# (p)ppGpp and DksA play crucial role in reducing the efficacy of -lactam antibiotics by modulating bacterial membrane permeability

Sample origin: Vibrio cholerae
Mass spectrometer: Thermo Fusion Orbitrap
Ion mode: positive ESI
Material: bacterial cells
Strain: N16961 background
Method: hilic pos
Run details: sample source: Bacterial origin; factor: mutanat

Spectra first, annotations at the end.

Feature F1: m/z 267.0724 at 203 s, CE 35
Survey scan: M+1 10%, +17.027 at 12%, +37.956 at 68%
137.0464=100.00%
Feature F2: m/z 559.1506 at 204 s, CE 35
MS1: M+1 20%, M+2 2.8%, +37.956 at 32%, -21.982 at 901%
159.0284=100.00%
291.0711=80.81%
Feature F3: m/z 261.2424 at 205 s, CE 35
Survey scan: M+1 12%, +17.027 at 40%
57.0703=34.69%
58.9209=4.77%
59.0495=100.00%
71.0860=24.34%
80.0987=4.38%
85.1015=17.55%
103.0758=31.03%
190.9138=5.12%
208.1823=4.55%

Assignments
F1 (267.0724): C10H11N4O5+; most likely C10H10N4O5 as [M+H]+. No structure assigned.
Chance of each structure for C10H10N4O5 [M+H]+: O=CC(CO)OC(C=O)n1cnc2c(=O)[nH]cnc21: 45% | something else: 55%
Annotated peaks: m/z 137.0464 C5H5N4O+
F2 (559.1506): Composition C20H24N8NaO10+; not identified further. This ion alone may not settle the call.
Annotated peaks: m/z 159.0284 C5H4N4NaO+
F3 (261.2424): C15H33O3+; most likely C15H32O3 as [M+H]+. No structure assigned. Class: Organooxygen compounds.
Chance of each structure for C15H32O3 [M+H]+: 1-[2-(2-methoxyethoxy)ethoxy]decane, CCCCCCCCCCOCCOCCOC: 45% | something else: 55%
Annotated peaks: m/z 103.0758 C5H11O2+ | m/z 85.1015 C6H13+ | m/z 71.0860 C5H11+ | m/z 59.0495 C3H7O+ | m/z 57.0703 C4H9+
